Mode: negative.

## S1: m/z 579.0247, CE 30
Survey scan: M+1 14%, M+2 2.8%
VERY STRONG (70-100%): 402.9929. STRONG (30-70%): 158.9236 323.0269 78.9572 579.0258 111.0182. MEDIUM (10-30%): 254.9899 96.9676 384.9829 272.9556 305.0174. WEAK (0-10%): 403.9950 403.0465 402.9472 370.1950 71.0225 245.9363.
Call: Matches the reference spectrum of Uridine 5'-diphosphoglucuronic acid. Formula C15H22N2O18P2, ion [M-H]-, structure O=C(O)C1OC(OP(=O)(O)OP(=O)(O)OCC2OC(n3ccc(O)nc3=O)C(O)C2O)C(O)C(O)C1O. A positional isomer or stereoisomer could give the same spectrum. It comes off at 7.9 min.
Peaks: m/z 111.0182 C4H3N2O2- | m/z 254.9899 C6H8O9P- | m/z 305.0174 C7H15O9P2- | m/z 402.9929 C9H13N2O12P2- | m/z 579.0258 C15H21N2O18P2- precursor

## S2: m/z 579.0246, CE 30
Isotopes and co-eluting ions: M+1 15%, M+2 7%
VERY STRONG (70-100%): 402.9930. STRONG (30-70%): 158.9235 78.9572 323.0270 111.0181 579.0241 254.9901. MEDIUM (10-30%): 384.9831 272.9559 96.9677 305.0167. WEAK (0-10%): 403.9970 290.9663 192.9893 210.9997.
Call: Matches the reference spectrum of Uridine 5'-diphosphoglucuronic acid. Formula C15H22N2O18P2, ion [M-H]-, structure O=C(O)C1OC(OP(=O)(O)OP(=O)(O)OCC2OC(n3ccc(O)nc3=O)C(O)C2O)C(O)C(O)C1O. No standard was run, so an isomer is possible. It comes off at 8.1 min.
Peaks: m/z 192.9893 C5H6O6P- | m/z 210.9997 C5H8O7P- | m/z 254.9901 C6H8O9P- | m/z 290.9663 C5H9O10P2- | m/z 402.9930 C9H13N2O12P2- | m/z 579.0241 C15H21N2O18P2- precursor

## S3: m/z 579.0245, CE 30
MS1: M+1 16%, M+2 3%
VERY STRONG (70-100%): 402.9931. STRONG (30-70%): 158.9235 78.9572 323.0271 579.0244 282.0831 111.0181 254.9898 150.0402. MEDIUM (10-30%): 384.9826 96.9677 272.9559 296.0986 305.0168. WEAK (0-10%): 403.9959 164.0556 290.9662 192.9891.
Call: C15H22N2O18P2, seen as [M-H]-. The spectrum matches Uridine 5'-diphosphoglucuronic acid, O=C(O)C1OC(OP(=O)(O)OP(=O)(O)OCC2OC(n3ccc(O)nc3=O)C(O)C2O)C(O)C(O)C1O (MSI level 2). Isomers are not excluded. It comes off at 8.2 min.
Peaks: m/z 192.9891 C5H6O6P- | m/z 254.9898 C6H8O9P- | m/z 290.9662 C5H9O10P2- | m/z 305.0168 C7H15O9P2- | m/z 402.9931 C9H13N2O12P2- | m/z 579.0244 C15H21N2O18P2- precursor

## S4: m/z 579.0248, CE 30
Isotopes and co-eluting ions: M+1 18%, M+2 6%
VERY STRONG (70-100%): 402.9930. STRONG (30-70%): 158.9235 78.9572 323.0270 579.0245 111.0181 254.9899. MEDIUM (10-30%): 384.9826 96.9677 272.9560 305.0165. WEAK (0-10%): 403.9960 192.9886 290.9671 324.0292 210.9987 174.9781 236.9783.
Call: Neutral formula C15H22N2O18P2 ([M-H]-); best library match Uridine 5'-diphosphoglucuronic acid, SMILES P(=O)(O)(OC1OC(C(=O)O)C(O)C(O)C1O)OP(=O)(O)OCC1OC(n2ccc(O)nc2=O)C(O)C1O. Regioisomers cannot be ruled out by MS2. It comes off at 8.3 min.
Peaks: m/z 174.9781 C5H4O5P- | m/z 192.9886 C5H6O6P- | m/z 236.9783 C6H6O8P- | m/z 254.9899 C6H8O9P- | m/z 402.9930 C9H13N2O12P2- | m/z 579.0245 C15H21N2O18P2- precursor

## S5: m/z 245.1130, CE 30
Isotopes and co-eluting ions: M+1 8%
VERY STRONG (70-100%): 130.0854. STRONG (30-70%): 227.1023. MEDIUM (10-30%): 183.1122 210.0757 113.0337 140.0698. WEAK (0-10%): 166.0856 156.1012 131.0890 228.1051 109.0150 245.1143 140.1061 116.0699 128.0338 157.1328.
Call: Ion C10H17N2O5-, likely [M-H]- of C10H18N2O5; structure open. (p = 1.00). It comes off at 8.3 min.
Chance of each structure for C10H18N2O5 [M-H]-: 0.16 aspartylleucine, CC(C)CC(NC(=O)C(N)CC(=O)O)C(=O)O | 0.14 Asp-Ile, CCC(C)C(NC(=O)C(N)CC(=O)O)C(=O)O | 0.70 not listed
Peaks: m/z 130.0854 C6H12NO2- | m/z 140.0698 C7H10NO2- | m/z 140.1061 C8H14NO- | m/z 156.1012 C8H14NO2- (loss of C2H3NO3) | m/z 166.0856 C9H12NO2- (loss of CH5NO3) | m/z 183.1122 C9H15N2O2- (loss of CH2O3) | m/z 210.0757 C10H12NO4- (loss of H2O + NH3) | m/z 227.1023 C10H15N2O4- (loss of H2O) | m/z 245.1143 C10H17N2O5- precursor

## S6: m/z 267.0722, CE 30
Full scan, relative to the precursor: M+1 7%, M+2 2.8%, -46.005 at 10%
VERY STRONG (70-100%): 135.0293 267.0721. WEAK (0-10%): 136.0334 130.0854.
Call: The ion is C10H11N4O5-. Class: Purine nucleosides. (p = 0.99). It comes off at 8.3 min.

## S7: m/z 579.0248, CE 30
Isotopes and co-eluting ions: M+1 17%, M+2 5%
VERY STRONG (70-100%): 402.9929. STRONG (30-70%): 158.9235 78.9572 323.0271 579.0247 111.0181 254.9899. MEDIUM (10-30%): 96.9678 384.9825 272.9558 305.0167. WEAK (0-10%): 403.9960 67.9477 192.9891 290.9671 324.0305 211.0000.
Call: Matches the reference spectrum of Uridine 5'-diphosphoglucuronic acid. Formula C15H22N2O18P2, ion [M-H]-, structure O=C(O)C1OC(OP(=O)(O)OP(=O)(O)OCC2OC(n3ccc(O)nc3=O)C(O)C2O)C(O)C(O)C1O. No standard was run, so an isomer is possible. It comes off at 8.4 min.
Peaks: m/z 192.9891 C5H6O6P- | m/z 211.0000 C5H8O7P- | m/z 254.9899 C6H8O9P- | m/z 402.9929 C9H13N2O12P2- | m/z 579.0247 C15H21N2O18P2- precursor

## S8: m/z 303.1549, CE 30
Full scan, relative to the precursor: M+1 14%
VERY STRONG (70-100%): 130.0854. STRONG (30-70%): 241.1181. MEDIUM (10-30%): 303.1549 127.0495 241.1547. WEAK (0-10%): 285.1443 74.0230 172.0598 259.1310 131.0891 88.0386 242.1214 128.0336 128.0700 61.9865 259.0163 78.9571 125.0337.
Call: Ion C13H23N2O6-, likely [M-H]- of C13H24N2O6; structure open. (p = 0.99). It comes off at 8.4 min.
Peaks: m/z 127.0495 C5H7N2O2- | m/z 130.0854 C6H12NO2- | m/z 172.0598 C7H10NO4- | m/z 241.1181 C11H17N2O4- (loss of C2H6O2) | m/z 241.1547 C12H21N2O3- (loss of CH2O3) | m/z 285.1443 C13H21N2O5- (loss of H2O) | m/z 303.1549 C13H23N2O6- precursor

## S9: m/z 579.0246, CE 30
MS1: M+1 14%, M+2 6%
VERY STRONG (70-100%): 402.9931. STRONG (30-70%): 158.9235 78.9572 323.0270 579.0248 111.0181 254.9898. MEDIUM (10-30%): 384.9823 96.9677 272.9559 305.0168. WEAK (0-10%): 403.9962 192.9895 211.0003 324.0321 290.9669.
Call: [M-H]- of Uridine 5'-diphosphoglucuronic acid (C15H22N2O18P2); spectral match. n1(C2OC(COP(=O)(O)OP(=O)(O)OC3OC(C(=O)O)C(O)C(O)C3O)C(O)C2O)ccc(O)nc1=O No standard was run, so an isomer is possible. It comes off at 8.5 min.
Peaks: m/z 192.9895 C5H6O6P- | m/z 211.0003 C5H8O7P- | m/z 254.9898 C6H8O9P- | m/z 305.0168 C7H15O9P2- | m/z 402.9931 C9H13N2O12P2- | m/z 579.0248 C15H21N2O18P2- precursor

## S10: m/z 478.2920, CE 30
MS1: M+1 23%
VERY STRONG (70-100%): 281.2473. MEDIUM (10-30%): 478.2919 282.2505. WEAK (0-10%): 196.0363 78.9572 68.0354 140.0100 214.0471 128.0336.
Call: Level 3: LPE 18:1 | C23H46NO7P | [M-H]-. It comes off at 8.5 min.
Peaks: m/z 196.0363 C5H11NO5P- | m/z 281.2473 C18H33O2- | m/z 478.2919 C23H45NO7P- precursor

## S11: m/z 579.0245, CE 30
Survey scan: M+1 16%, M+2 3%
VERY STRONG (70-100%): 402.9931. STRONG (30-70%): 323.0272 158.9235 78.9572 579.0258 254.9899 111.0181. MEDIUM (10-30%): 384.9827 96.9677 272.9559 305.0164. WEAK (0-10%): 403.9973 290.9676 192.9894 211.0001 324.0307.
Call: Putatively Uridine 5'-diphosphoglucuronic acid (C15H22N2O18P2, [M-H]-): O=C(O)C1OC(OP(=O)(O)OP(=O)(O)OCC2OC(n3ccc(O)nc3=O)C(O)C2O)C(O)C(O)C1O Regioisomers cannot be ruled out by MS2. It comes off at 8.6 min.
Peaks: m/z 192.9894 C5H6O6P- | m/z 211.0001 C5H8O7P- | m/z 254.9899 C6H8O9P- | m/z 402.9931 C9H13N2O12P2- | m/z 579.0258 C15H21N2O18P2- precursor

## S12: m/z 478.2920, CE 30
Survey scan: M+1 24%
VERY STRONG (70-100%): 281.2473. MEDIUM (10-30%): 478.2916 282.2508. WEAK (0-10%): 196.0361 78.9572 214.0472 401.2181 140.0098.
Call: Lipid: LPE 18:1 (C23H46NO7P, [M-H]-). It comes off at 8.7 min.
Peaks: m/z 196.0361 C5H11NO5P- | m/z 281.2473 C18H33O2- | m/z 478.2916 C23H45NO7P- precursor

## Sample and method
Organism or sample type: Homo sapiens
Strain: RKO
Time: 72 h pyruvate deprivation
Material: colorectal cancer cells
Treatment: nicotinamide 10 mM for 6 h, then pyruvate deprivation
Method: negative mode, HSS T3 reversed phase
Genotype: wild type (negative control shRNA)
Data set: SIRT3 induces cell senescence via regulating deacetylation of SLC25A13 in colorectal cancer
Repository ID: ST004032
